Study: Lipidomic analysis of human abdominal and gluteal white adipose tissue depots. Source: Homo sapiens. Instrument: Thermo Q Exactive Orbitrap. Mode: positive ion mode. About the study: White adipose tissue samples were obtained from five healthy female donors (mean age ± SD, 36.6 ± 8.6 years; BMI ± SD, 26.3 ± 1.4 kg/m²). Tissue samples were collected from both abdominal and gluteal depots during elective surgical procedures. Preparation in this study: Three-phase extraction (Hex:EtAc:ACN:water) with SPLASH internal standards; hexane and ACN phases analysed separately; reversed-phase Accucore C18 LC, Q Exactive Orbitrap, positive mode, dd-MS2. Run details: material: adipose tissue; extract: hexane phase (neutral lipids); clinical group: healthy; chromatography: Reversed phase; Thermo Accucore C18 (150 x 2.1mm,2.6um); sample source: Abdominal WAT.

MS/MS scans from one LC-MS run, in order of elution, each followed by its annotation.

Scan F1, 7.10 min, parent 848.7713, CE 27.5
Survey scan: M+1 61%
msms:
- [61.0543, 3]
- [67.0551, 23, "C5H7+"]
- [69.0707, 24, "C5H9+"]
- [71.0864, 24, "C5H11+"]
- [81.0706, 41, "C6H9+"]
- [83.0863, 30, "C6H11+"]
- [85.1019, 17, "C6H13+"]
- [93.0706, 8, "C7H9+"]
- [95.0862, 52, "C7H11+"]
- [96.9646, 8]
- [97.1018, 26, "C7H13+"]
- [107.0861, 6, "C8H11+"]
- [109.1017, 28, "C8H13+"]
- [111.1174, 16, "C8H15+"]
- [121.1016, 23]
- [123.1173, 21]
- [125.1328, 3]
- [135.1172, 20]
- [137.1327, 8]
- [149.1328, 8]
- [151.1487, 4, "C11H19+"]
- [153.1278, 4]
- [163.1484, 4, "C12H19+"]
- [165.1643, 4]
- [211.2063, 4, "C14H27O+"]
- [219.2111, 3]
- [237.2217, 9, "C16H29O+"]
- [239.2373, 6, "C16H31O+"]
- [247.2425, 8, "C18H31+"]
- [265.2533, 17, "C18H33O+"]
- [313.2744, 4]
- [549.4890, 100, "C35H65O4+"]
- [551.5026, 9]
- [575.5045, 50, "C37H67O4+"]
- [577.5201, 36, "C37H69O4+"]
- [603.5359, 18, "C39H71O4+"]
-> [M+NH4]+ of TG 50:2, C53H98O6 (rule-based lipid annotation).

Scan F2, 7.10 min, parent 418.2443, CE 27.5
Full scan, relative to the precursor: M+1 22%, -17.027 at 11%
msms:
- [55.0549, 3]
- [80.9485, 4]
- [89.0603, 5, "C4H9O2+"]
- [96.9656, 5]
- [101.0602, 5, "C5H9O2+"]
- [111.0445, 13, "C6H7O2+"]
- [129.0551, 36, "C6H9O3+"]
- [133.0862, 5, "C6H13O3+"]
- [135.1172, 7]
- [147.0656, 35, "C6H11O4+"]
- [164.9209, 5]
- [171.1020, 11, "C9H15O3+"]
- [183.1020, 21, "C10H15O3+"]
- [201.1125, 100, "C10H17O4+"]
- [255.1597, 7, "C14H23O4+ (C6H13NO4 lost)"]
- [261.1701, 4, "C13H25O5+ (C7H11NO3 lost)"]
- [401.2184, 8, "C20H33O8+ (NH3 lost)"]
-> The ion is C20H36NO8+.

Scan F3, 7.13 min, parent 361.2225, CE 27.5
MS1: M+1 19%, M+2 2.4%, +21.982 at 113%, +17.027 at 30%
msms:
- [57.0708, 4, "C4H9+ (*CCCC)"]
- [129.0186, 100, "C5H5O4+"]
- [157.0135, 8, "C6H5O5+"]
- [185.0812, 48, "C9H13O4+ (C9H20O3 lost)"]
- [189.0761, 3]
- [245.1388, 7]
-> [M+H]+ of Tributyl citrate (C18H32O7); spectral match. C(C)CCOC(=O)CC(O)(CC(=O)OCCCC)C(=O)OCCCC. Belongs to Carboxylic acids and derivatives.

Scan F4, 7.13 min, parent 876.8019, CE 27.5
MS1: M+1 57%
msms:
- [67.0550, 12, "C5H7+"]
- [69.0707, 16, "C5H9+"]
- [71.0863, 15, "C5H11+"]
- [81.0706, 25, "C6H9+"]
- [83.0862, 24, "C6H11+"]
- [85.1019, 11, "C6H13+"]
- [93.0706, 4]
- [95.0862, 31, "C7H11+"]
- [96.9638, 4]
- [97.1018, 17, "C7H13+"]
- [107.0861, 4, "C8H11+"]
- [109.1017, 22, "C8H13+"]
- [111.1174, 8, "C8H15+"]
- [121.1016, 14]
- [123.1173, 10]
- [125.1328, 3]
- [135.1172, 12]
- [137.1328, 6]
- [149.1328, 6]
- [151.1486, 4, "C11H19+"]
- [239.2370, 4]
- [247.2425, 9, "C18H31+"]
- [265.2531, 20, "C18H33O+"]
- [339.2899, 5, "C21H39O3+"]
- [577.5202, 100, "C37H69O4+"]
- [603.5357, 50, "C39H71O4+"]
-> Level 3: TG 52:2 | C55H102O6 | [M+NH4]+.

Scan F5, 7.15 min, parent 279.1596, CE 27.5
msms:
- [57.0708, 21, "C4H9+"]
- [65.9100, 4]
- [67.0550, 7, "C5H7+"]
- [69.0707, 4, "C5H9+"]
- [71.0863, 8, "C5H11+"]
- [80.9486, 42]
- [81.0706, 12, "C6H9+ (C10H14O4 lost)"]
- [83.0862, 3]
- [87.0447, 4, "C4H7O2+ (C12H16O2 lost)"]
- [90.9772, 4]
- [93.0705, 7, "C7H9+ (C9H14O4 lost)"]
- [95.0861, 13, "C7H11+ (C9H12O4 lost)"]
- [101.0603, 7, "C5H9O2+ (C11H14O2 lost)"]
- [107.0860, 8, "C8H11+ (C8H12O4 lost)"]
- [109.1017, 7, "C8H13+ (C8H10O4 lost)"]
- [121.1016, 8]
- [123.1171, 5]
- [131.0858, 3]
- [135.0809, 4, "C9H11O+ (C7H12O3 lost)"]
- [135.1171, 5]
- [137.1327, 3]
- [149.0236, 100, "C8H5O3+ (C8H18O lost)"]
- [149.0964, 6, "C10H13O+ (C6H10O3 lost)"]
- [164.9206, 5]
- [167.0346, 5, "C8H7O4+ (C8H16 lost)"]
- [191.0707, 14, "C11H11O3+ (C5H12O lost)"]
- [209.0812, 23, "C11H13O4+ (C5H10 lost)"]
- [219.2113, 4]
- [243.2111, 4]
- [261.2217, 5]
-> Likely formula C16H22O4 ([M+H]+, ion C16H23O4+). Likely class: Benzene and substituted derivatives.
Ranked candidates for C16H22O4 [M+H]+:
  2-O-pentan-2-yl 1-O-propyl benzene-1,2-dicarboxylate, CCCOC(=O)c1ccccc1C(=O)OC(C)CCC 6%
  Dibutyl phthalate, CCCCOC(=O)c1ccccc1C(=O)OCCCC 4%
  Diisobutyl phthalate, CC(C)COC(=O)c1ccccc1C(=O)OCC(C)C 3%
  none of these 87%

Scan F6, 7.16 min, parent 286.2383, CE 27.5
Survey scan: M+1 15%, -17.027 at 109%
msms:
- [57.0708, 21, "C4H9+"]
- [58.0659, 8]
- [67.0551, 11, "C5H7+"]
- [69.0706, 12, "C5H9+"]
- [71.0863, 18, "C5H11+"]
- [79.0549, 13, "C6H7+"]
- [80.9486, 21]
- [81.0706, 25, "C6H9+"]
- [82.9456, 17]
- [93.0704, 13, "C7H9+ (C9H23NO3 lost)"]
- [95.0862, 32, "C7H11+ (C9H21NO3 lost)"]
- [96.9629, 8]
- [96.9660, 8]
- [97.0653, 11, "C6H9O+ (C10H23NO2 lost)"]
- [107.0859, 11, "C8H11+ (C8H21NO3 lost)"]
- [109.1015, 16, "C8H13+ (C8H19NO3 lost)"]
- [113.0966, 9, "C7H13O+ (C9H19NO2 lost)"]
- [121.1015, 12]
- [123.1172, 13]
- [125.0600, 10, "C7H9O2+ (C9H23NO lost)"]
- [135.0806, 12, "C9H11O+ (C7H21NO2 lost)"]
- [137.1327, 7]
- [141.1276, 23, "C9H17O+ (C7H15NO2 lost)"]
- [149.1329, 9]
- [150.0140, 10]
- [153.0915, 9, "C9H13O2+ (C7H19NO lost)"]
- [155.1435, 20, "C10H19O+ (C6H13NO2 lost)"]
- [159.1383, 8, "C9H19O2+ (C7H13NO lost)"]
- [173.1538, 8, "C10H21O2+ (C6H11NO lost)"]
- [205.1956, 12, "C15H25+ (CH7NO3 lost)"]
- [215.1800, 19, "C16H23+ (H9NO3 lost)"]
- [223.2061, 20, "C15H27O+ (CH5NO2 lost)"]
- [226.1803, 20, "C13H24NO2+ (C3H8O lost)"]
- [233.1904, 23, "C16H25O+ (2 H2O + NH3 lost)"]
- [251.2009, 100, "C16H27O2+ (H2O + NH3 lost)"]
- [269.2117, 30, "C16H29O3+ (NH3 lost)"]
-> The ion is C16H32NO3+.

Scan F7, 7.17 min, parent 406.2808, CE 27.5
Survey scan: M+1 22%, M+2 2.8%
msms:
- [57.0708, 7, "C4H9+"]
- [80.9485, 8]
- [82.9456, 8]
- [90.9771, 7]
- [96.9631, 20]
- [106.8543, 5]
- [107.9674, 9]
- [129.0186, 43, "C5H5O4+"]
- [135.0031, 6]
- [164.9209, 19]
- [169.0706, 5, "C5H13O6+"]
- [185.0812, 100, "C9H13O4+"]
- [212.1187, 18]
- [245.1388, 18, "C12H21O5+ (C8H19NO2 lost)"]
- [252.7928, 4]
- [259.1545, 10, "C13H23O5+ (C7H17NO2 lost)"]
- [315.7450, 4]
-> Likely formula C20H36O7 ([M+NH4]+, ion C20H40NO7+). Likely class: Carboxylic acids and derivatives.
Ranked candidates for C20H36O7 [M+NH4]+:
  CCCCCCOC(=O)C(O)(CC(=O)OCCCC)CC(=O)OCCCC 20%
  CCCCCCOC(=O)CC(O)(CC(=O)OCCCC)C(=O)OCCCC (in silico) 12%
  none of these 68%

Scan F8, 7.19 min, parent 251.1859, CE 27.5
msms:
- [57.0344, 6, "C3H5O+ (C9H22O4 lost)"]
- [57.0708, 13, "C4H9+ (C8H18O5 lost)"]
- [59.0500, 100, "C3H7O+ (C9H20O4 lost)"]
- [67.0551, 8, "C5H7+ (C7H20O5 lost)"]
- [69.0707, 6, "C5H9+ (C7H18O5 lost)"]
- [71.0863, 5, "C5H11+ (C7H16O5 lost)"]
- [80.9486, 9]
- [81.0706, 13, "C6H9+ (C6H18O5 lost)"]
- [83.0862, 10, "C6H11+ (C6H16O5 lost)"]
- [87.0811, 5, "C5H11O+ (C7H16O4 lost)"]
- [89.0604, 39, "C4H9O2+ (C8H18O3 lost)"]
- [93.0704, 9, "C7H9+ (C5H18O5 lost)"]
- [95.0498, 10, "C6H7O+ (C6H20O4 lost)"]
- [95.0862, 12, "C7H11+ (C5H16O5 lost)"]
- [98.9848, 52]
- [99.0811, 4, "C6H11O+ (C6H16O4 lost)"]
- [101.0967, 38, "C6H13O+ (C6H14O4 lost)"]
- [107.0707, 5, "C4H11O3+ (C8H16O2 lost)"]
- [107.0862, 9, "C8H11+ (C4H16O5 lost)"]
- [107.9673, 6]
- [109.1018, 5, "C8H13+ (C4H14O5 lost)"]
- [117.0915, 14, "C6H13O2+ (C6H14O3 lost)"]
- [119.1071, 7, "C6H15O2+ (C6H12O3 lost)"]
- [121.1016, 9]
- [133.0862, 12, "C6H13O3+ (C6H14O2 lost)"]
- [135.0808, 5, "C9H11O+ (C3H16O4 lost)"]
- [135.1171, 7]
- [145.1226, 4, "C8H17O2+ (C4H10O3 lost)"]
- [149.0966, 4, "C10H13O+ (C2H14O4 lost)"]
- [149.1179, 7]
- [153.0702, 21]
- [159.0419, 18]
- [191.1799, 5]
- [215.1797, 6]
- [233.0367, 12]
- [233.1900, 7]
-> Likely formula C12H26O5 ([M+H]+, ion C12H27O5+).

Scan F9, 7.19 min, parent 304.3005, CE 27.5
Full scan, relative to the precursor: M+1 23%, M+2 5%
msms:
- [58.0660, 6, "C3H8N+"]
- [82.9456, 2]
- [91.0549, 23, "C7H7+"]
- [96.9635, 1]
- [111.1172, 2, "C8H15+ (C13H23N lost)"]
- [164.9210, 1]
- [182.1180, 10]
- [212.2375, 19, "C14H30N+ (C7H8 lost)"]
- [304.3004, 100, "C21H38N+ (precursor)"]
-> Benzododecinium, CCCCCCCCCCCC[N+](C)(C)Cc1ccccc1 or a close isomer (C21H38N, [M]+).
Ranked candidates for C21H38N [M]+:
  Benzododecinium, CCCCCCCCCCCC[N+](C)(C)Cc1ccccc1 99%
  none of these 1%

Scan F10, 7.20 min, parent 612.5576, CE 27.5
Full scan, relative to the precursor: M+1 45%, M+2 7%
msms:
- [57.0708, 24, "C4H9+"]
- [67.0551, 20, "C5H7+"]
- [69.0707, 16, "C5H9+"]
- [71.0863, 33, "C5H11+"]
- [81.0707, 31, "C6H9+"]
- [83.0862, 34, "C6H11+"]
- [85.1019, 17, "C6H13+"]
- [89.0603, 10]
- [91.0580, 5]
- [95.0861, 30, "C7H11+"]
- [96.9636, 12]
- [97.1017, 19, "C7H13+"]
- [109.1018, 20, "C8H13+"]
- [111.1173, 9, "C8H15+"]
- [121.1017, 20]
- [123.1172, 15]
- [133.0865, 11]
- [135.1169, 8]
- [137.1328, 10]
- [149.1328, 9]
- [151.1485, 6, "C11H19+"]
- [164.9208, 16]
- [223.0642, 9]
- [225.0432, 5]
- [239.2370, 7]
- [265.2530, 10, "C18H33O+"]
- [299.0624, 17]
- [306.8520, 7]
- [313.2741, 100, "C19H37O3+"]
- [314.2780, 5]
- [339.2173, 4]
- [339.2898, 82]
- [341.1072, 5]
- [355.0702, 9]
- [357.1482, 5]
- [577.5200, 65, "C37H69O4+ (H2O + NH3 lost)"]
-> Fragments are those of a diacylglycerol. Mass fits DG 16:0_18:1, C37H70O5, as [M+NH4]+.

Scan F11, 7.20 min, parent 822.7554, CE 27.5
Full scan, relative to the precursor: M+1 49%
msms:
- [57.0708, 38, "C4H9+"]
- [61.0542, 5]
- [67.0551, 13, "C5H7+"]
- [69.0706, 16, "C5H9+"]
- [71.0863, 35, "C5H11+"]
- [81.0705, 33, "C6H9+"]
- [83.0862, 31, "C6H11+"]
- [85.1018, 25, "C6H13+"]
- [95.0861, 45, "C7H11+"]
- [96.9627, 5]
- [96.9658, 4]
- [97.1017, 20, "C7H13+"]
- [99.0810, 3]
- [109.1016, 33, "C8H13+"]
- [111.1174, 16, "C8H15+"]
- [121.1016, 12]
- [123.1172, 17]
- [125.1329, 4]
- [135.1174, 12]
- [137.1329, 9]
- [151.1484, 7, "C11H19+"]
- [211.2057, 13]
- [239.2373, 9, "C16H31O+"]
- [265.2529, 16]
- [521.4564, 5]
- [523.4729, 72, "C33H63O4+"]
- [549.4886, 100, "C35H65O4+"]
- [551.5052, 12, "C35H67O4+"]
- [577.5197, 51]
-> [M+NH4]+ of TG 48:1, C51H96O6 (rule-based lipid annotation).

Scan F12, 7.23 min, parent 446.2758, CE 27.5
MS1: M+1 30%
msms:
- [55.0551, 14, "C4H7+"]
- [57.0707, 9, "C4H9+"]
- [69.0707, 6, "C5H9+"]
- [71.0499, 11, "C4H7O+"]
- [81.0705, 10, "C6H9+"]
- [83.0863, 61, "C6H11+"]
- [85.1018, 8, "C6H13+"]
- [89.0602, 10, "C4H9O2+"]
- [91.0580, 7]
- [95.0862, 7, "C7H11+"]
- [96.9629, 7]
- [96.9655, 7]
- [101.0603, 13, "C5H9O2+"]
- [101.0966, 8, "C6H13O+"]
- [111.0445, 38, "C6H7O2+"]
- [129.0550, 100, "C6H9O3+"]
- [135.1171, 8]
- [141.0914, 9, "C8H13O2+"]
- [147.0654, 83, "C6H11O4+"]
- [164.9210, 19]
- [171.1018, 22, "C9H15O3+"]
- [183.1019, 31, "C10H15O3+"]
- [189.1127, 13, "C9H17O4+"]
- [201.1125, 70, "C10H17O4+"]
- [211.1331, 65, "C12H19O3+"]
- [224.8766, 11]
- [229.1438, 68, "C12H21O4+"]
- [271.1911, 12, "C15H27O4+ (C7H13NO4 lost)"]
- [283.1910, 21, "C16H27O4+ (C6H13NO4 lost)"]
- [289.2009, 9]
- [301.2010, 7]
- [313.2737, 7]
- [339.1806, 12]
- [357.1917, 8, "C18H29O7+ (C4H11NO lost)"]
- [411.3113, 9]
- [429.2492, 16, "C22H37O8+ (NH3 lost)"]
-> Likely formula C22H36O8 ([M+NH4]+, ion C22H40NO8+).
Ranked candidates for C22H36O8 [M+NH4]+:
  O=C1CCCCC(=O)OCCCCOC(=O)CCCCC(=O)OCCCCCCO1 (in silico) 9%
  CC1(C)COC(=O)CCCCC(=O)OCC(C)(C)COC(=O)CCCCC(=O)OC1 4%
  O=C1CCCCCCC(=O)OCCCCOC(=O)CCCCC(=O)OCCCCO1 (in silico) 3%
  none of these 84%

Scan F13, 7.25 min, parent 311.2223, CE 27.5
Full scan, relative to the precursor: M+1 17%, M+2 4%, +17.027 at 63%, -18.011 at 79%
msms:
- [57.0707, 54, "C4H9+"]
- [67.0550, 35, "C5H7+"]
- [69.0706, 41, "C5H9+"]
- [71.0863, 42, "C5H11+"]
- [81.0706, 83, "C6H9+"]
- [83.0862, 56, "C6H11+"]
- [90.9774, 24]
- [91.0550, 50, "C7H7+"]
- [93.0705, 39, "C7H9+"]
- [95.0861, 100, "C7H11+"]
- [96.9636, 34]
- [97.0654, 29, "C6H9O+"]
- [97.1017, 34, "C7H13+"]
- [107.0861, 43, "C8H11+"]
- [107.9674, 61]
- [109.1017, 61, "C8H13+"]
- [111.0445, 24, "C6H7O2+"]
- [111.0809, 24, "C7H11O+"]
- [121.1015, 32]
- [123.0808, 23, "C8H11O+ (C10H20O3 lost)"]
- [123.1173, 47]
- [131.0860, 32, "C10H11+ (C8H20O4 lost)"]
- [133.1017, 21, "C10H13+ (C8H18O4 lost)"]
- [135.0810, 33, "C9H11O+ (C9H20O3 lost)"]
- [135.1171, 39]
- [137.0599, 27, "C8H9O2+ (C10H22O2 lost)"]
- [137.1329, 24]
- [149.0966, 27, "C10H13O+ (C8H18O3 lost)"]
- [161.1329, 29, "C12H17+ (C6H14O4 lost)"]
- [164.9208, 24]
- [179.1433, 22, "C12H19O+ (C6H12O3 lost)"]
- [193.1595, 47, "C13H21O+ (C5H10O3 lost)"]
- [247.2064, 32, "C17H27O+ (CH2O2 + H2O lost)"]
- [275.2011, 76, "C18H27O2+ (2 H2O lost)"]
- [293.2117, 69, "C18H29O3+ (H2O lost)"]
- [311.2209, 21, "C18H31O4+ (precursor)"]
-> The ion is C18H31O4+.

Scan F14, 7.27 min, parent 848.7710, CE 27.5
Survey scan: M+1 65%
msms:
- [61.0543, 4]
- [67.0550, 21, "C5H7+"]
- [69.0707, 21, "C5H9+"]
- [71.0863, 22, "C5H11+"]
- [79.0549, 4]
- [81.0706, 36, "C6H9+"]
- [83.0862, 23, "C6H11+"]
- [85.1018, 11, "C6H13+"]
- [93.0704, 4]
- [95.0861, 50, "C7H11+"]
- [97.1018, 24, "C7H13+"]
- [107.0859, 8, "C8H11+"]
- [109.1017, 25, "C8H13+"]
- [111.0810, 4]
- [111.1173, 12, "C8H15+"]
- [121.1017, 17]
- [123.1173, 17]
- [135.1172, 18]
- [137.1328, 9]
- [149.1328, 9]
- [151.1483, 5, "C11H19+"]
- [163.1483, 5, "C12H19+"]
- [165.1645, 4]
- [219.2109, 4]
- [237.2217, 8, "C16H29O+"]
- [239.2374, 6, "C16H31O+"]
- [247.2430, 6, "C18H31+"]
- [265.2532, 14, "C18H33O+"]
- [339.2897, 5]
- [549.4453, 3]
- [549.4887, 100, "C35H65O4+"]
- [551.5042, 11, "C35H67O4+"]
- [575.5040, 59]
- [577.5197, 35]
- [603.5366, 22, "C39H71O4+"]
-> triacylglycerol; TG 50:2; C53H98O6; [M+NH4]+.

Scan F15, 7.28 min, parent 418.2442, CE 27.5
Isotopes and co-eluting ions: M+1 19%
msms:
- [57.0708, 3]
- [80.9486, 5]
- [89.0604, 6, "C4H9O2+"]
- [95.0862, 3]
- [96.9637, 14]
- [101.0603, 5, "C5H9O2+"]
- [111.0445, 14, "C6H7O2+"]
- [129.0550, 42, "C6H9O3+"]
- [133.0862, 7, "C6H13O3+"]
- [135.1171, 6]
- [147.0655, 28, "C6H11O4+"]
- [164.9208, 5]
- [171.1019, 8, "C9H15O3+"]
- [171.1384, 4, "C10H19O2+"]
- [183.1020, 25, "C10H15O3+"]
- [189.1127, 5, "C9H17O4+"]
- [201.1125, 100, "C10H17O4+"]
- [255.1594, 9]
- [261.1703, 3]
- [329.1605, 5, "C16H25O7+ (C4H11NO lost)"]
- [401.2178, 8, "C20H33O8+ (NH3 lost)"]
-> The ion is C20H36NO8+.

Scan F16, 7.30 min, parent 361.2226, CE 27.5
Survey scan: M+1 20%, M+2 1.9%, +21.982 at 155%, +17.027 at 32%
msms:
- [57.0707, 4, "C4H9+ (*CCCC)"]
- [129.0186, 100, "C5H5O4+"]
- [157.0135, 7, "C6H5O5+"]
- [185.0812, 47, "C9H13O4+ (C9H20O3 lost)"]
- [189.0762, 4]
- [245.1387, 8]
-> C18H32O7, seen as [M+H]+. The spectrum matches Tributyl citrate, CCCCOC(=O)CC(O)(CC(=O)OCCCC)C(=O)OCCCC (MSI level 2).

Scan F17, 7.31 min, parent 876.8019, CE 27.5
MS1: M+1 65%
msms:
- [67.0551, 14, "C5H7+"]
- [69.0707, 18, "C5H9+"]
- [71.0864, 16, "C5H11+"]
- [81.0706, 27, "C6H9+"]
- [83.0863, 26, "C6H11+"]
- [85.1019, 14, "C6H13+"]
- [93.0705, 5, "C7H9+"]
- [95.0862, 37, "C7H11+"]
- [97.1018, 18, "C7H13+"]
- [107.0861, 5, "C8H11+"]
- [109.1017, 23, "C8H13+"]
- [111.1173, 10, "C8H15+"]
- [121.1016, 16]
- [123.1173, 12]
- [135.1172, 17]
- [137.1327, 5]
- [149.1328, 7]
- [151.1485, 5, "C11H19+"]
- [163.1485, 3]
- [165.1642, 4, "C12H21+"]
- [239.2375, 6, "C16H31O+"]
- [247.2425, 8, "C18H31+"]
- [265.2531, 22, "C18H33O+"]
- [339.2900, 4]
- [575.5038, 3]
- [577.5201, 100, "C37H69O4+"]
- [603.5358, 50, "C39H71O4+"]
-> Lipid: TG 52:2 (C55H102O6, [M+NH4]+). Sum composition; the individual chains are not resolved.

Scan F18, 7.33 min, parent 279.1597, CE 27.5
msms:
- [57.0708, 18, "C4H9+"]
- [59.0500, 3]
- [67.0550, 8, "C5H7+"]
- [69.0707, 4, "C5H9+"]
- [71.0864, 9, "C5H11+"]
- [80.9486, 44]
- [81.0706, 11, "C6H9+ (C10H14O4 lost)"]
- [83.0863, 4]
- [87.0447, 7, "C4H7O2+ (C12H16O2 lost)"]
- [90.9773, 5]
- [93.0705, 8, "C7H9+ (C9H14O4 lost)"]
- [95.0862, 12, "C7H11+ (C9H12O4 lost)"]
- [97.1018, 3]
- [101.0603, 8, "C5H9O2+ (C11H14O2 lost)"]
- [107.0861, 10, "C8H11+ (C8H12O4 lost)"]
- [109.1017, 8, "C8H13+ (C8H10O4 lost)"]
- [121.1016, 11]
- [123.1173, 5]
- [131.0859, 3]
- [135.0807, 5, "C9H11O+ (C7H12O3 lost)"]
- [135.1172, 6]
- [149.0237, 100, "C8H5O3+ (C8H18O lost)"]
- [149.0965, 7, "C10H13O+ (C6H10O3 lost)"]
- [164.9208, 5]
- [167.0342, 6, "C8H7O4+ (C8H16 lost)"]
- [191.0707, 19, "C11H11O3+ (C5H12O lost)"]
- [209.0812, 24, "C11H13O4+ (C5H10 lost)"]
- [219.2109, 3]
- [243.2106, 4]
- [261.2220, 6]
-> Likely formula C16H22O4 ([M+H]+, ion C16H23O4+). Likely class: Benzene and substituted derivatives.
Ranked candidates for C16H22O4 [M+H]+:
  2-O-pentan-2-yl 1-O-propyl benzene-1,2-dicarboxylate, CCCOC(=O)c1ccccc1C(=O)OC(C)CCC 5%
  Dibutyl phthalate, CCCCOC(=O)c1ccccc1C(=O)OCCCC 4%
  Diisobutyl phthalate, CC(C)COC(=O)c1ccccc1C(=O)OCC(C)C 3%
  none of these 88%
